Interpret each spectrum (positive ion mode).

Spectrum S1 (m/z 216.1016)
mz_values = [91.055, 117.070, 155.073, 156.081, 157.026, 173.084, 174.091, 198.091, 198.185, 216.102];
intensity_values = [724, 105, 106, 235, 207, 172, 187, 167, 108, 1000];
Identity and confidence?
Composition C13H14NO2+; not identified further. tR 3.5 min.

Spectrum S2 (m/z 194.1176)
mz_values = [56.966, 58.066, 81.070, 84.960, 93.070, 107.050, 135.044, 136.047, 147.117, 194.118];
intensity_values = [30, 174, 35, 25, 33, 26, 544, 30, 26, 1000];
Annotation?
Composition C11H16NO2+; not identified further. tR 3.5 min.
Structure candidates for C11H16NO2 [M]+, most likely first: (4-carboxyphenyl)methyl-trimethylazanium, C[N+](C)(C)Cc1ccc(C(=O)O)cc1: 0.30 | none of these: 0.70

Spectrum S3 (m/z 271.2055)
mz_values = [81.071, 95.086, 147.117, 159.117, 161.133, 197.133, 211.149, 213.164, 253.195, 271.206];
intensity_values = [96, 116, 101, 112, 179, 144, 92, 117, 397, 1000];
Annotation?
Composition C19H27O+; not identified further. Class: Steroids and steroid derivatives. tR 3.5 min.

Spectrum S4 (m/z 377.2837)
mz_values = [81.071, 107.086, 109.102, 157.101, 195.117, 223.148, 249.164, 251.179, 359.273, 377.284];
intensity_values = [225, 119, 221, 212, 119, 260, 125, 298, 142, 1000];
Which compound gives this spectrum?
Composition C27H37O+; not identified further. Class: Steroids and steroid derivatives. tR 3.4 min.

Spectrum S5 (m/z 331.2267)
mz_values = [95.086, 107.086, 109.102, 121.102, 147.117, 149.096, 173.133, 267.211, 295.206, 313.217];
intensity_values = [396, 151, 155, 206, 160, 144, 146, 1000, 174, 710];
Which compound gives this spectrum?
Level 3: related to the [M+H-H2O]+ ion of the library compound, CC(C=CC(=O)O)C1CCC2C3CCC4CC(O)CCC4(C)C3CC(O)C12C, with -C3H6 (-42.0470 Da). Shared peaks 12, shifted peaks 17. Ion formula C21H31O3+. The link is tentative. tR 3.4 min.

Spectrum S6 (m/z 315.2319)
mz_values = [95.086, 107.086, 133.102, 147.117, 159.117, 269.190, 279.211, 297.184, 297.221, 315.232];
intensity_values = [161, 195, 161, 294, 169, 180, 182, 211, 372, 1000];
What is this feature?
Composition C21H31O2+; not identified further. tR 3.5 min.

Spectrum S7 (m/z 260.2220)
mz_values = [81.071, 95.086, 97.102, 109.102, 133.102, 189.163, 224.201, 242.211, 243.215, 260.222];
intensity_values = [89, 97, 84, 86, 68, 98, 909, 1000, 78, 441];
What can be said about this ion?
Ion C14H30NO3+, likely [M+H]+ of C14H29NO3; structure open. Class: Fatty Acyls. tR 3.5 min.

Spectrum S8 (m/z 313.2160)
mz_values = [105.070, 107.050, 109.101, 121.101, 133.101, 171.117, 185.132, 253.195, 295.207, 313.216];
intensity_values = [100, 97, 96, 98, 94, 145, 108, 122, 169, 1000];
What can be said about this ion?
Composition C21H29O2+; not identified further. tR 3.5 min.

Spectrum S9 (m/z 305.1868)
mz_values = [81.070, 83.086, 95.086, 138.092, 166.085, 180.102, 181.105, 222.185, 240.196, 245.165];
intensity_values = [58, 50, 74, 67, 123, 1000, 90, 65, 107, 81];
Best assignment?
Composition C17H25N2O3+; not identified further. tR 3.6 min.

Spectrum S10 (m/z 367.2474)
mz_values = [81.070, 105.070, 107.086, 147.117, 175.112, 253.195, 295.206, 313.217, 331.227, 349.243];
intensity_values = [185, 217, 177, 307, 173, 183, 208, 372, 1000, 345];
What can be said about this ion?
Ion C21H35O5+, likely [M+H]+ of C21H34O5; structure open. Class: Steroids and steroid derivatives. tR 3.5 min.
Structure candidates for C21H34O5 [M+H]+, most likely first: Cortolone, CC12CCC(O)CC1CCC1C2C(=O)CC2(C)C1CCC2(O)C(O)CO: 0.19 | CC12CC(=O)C3C(CCC4C(O)C(O)CCC43C)C1CCC2C(O)CO (in silico): 0.03 | none of these: 0.78

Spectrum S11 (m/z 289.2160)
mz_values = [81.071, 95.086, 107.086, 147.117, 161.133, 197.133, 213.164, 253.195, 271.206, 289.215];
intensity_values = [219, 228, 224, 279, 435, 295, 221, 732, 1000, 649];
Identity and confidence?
Composition C19H29O2+; not identified further. tR 3.5 min.
Structure candidates, most likely first: CC12CC(O)C3C(CCC4CC(O)CCC43C)C1CCC2=O as [M+H-H2O]+: 0.17 | Dehydroepiandrosterone, CC12CCC3C(CC=C4CC(O)CCC43C)C1CCC2=O as [M+H]+: 0.13 | CC12CC(=O)C3C(CCC4CCCCC43C)C1CCC2=O as [M+H]+: 0.08 | CC12CCCC1C1CCC3CC(=O)CCC3(C)C1C(=O)C2 as [M+H]+ (in silico): 0.03 | none of these: 0.59

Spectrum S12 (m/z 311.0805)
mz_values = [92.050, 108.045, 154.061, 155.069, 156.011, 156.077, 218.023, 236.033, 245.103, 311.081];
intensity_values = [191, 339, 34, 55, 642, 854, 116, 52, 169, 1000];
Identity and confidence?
[M+H]+ of Sulfadimethoxine (C12H14N4O4S); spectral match. COc1cc(NS(=O)(=O)c2ccc(N)cc2)nc(OC)n1 The spectrum does not separate it from Sulfadoxine (COc1ncnc(NS(=O)(=O)c2ccc(N)cc2)c1OC). tR 3.6 min.

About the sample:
Source: Rattus norvegicus
Acquired on: Q Exactive
Run details: latitude and longitude as deposited: 42.06 N, 87.67 W; strain: Sprague Dawley; treatment: prebiotic diet (GOS and polydextrose); material: feces; method: C18 reverse phase, positive mode, Q Exactive; extract: methanol-water methanol-water (1:1); sleep: sleep deprivation; time: time point 4
Project: ONR Primary - Stool and Plasma
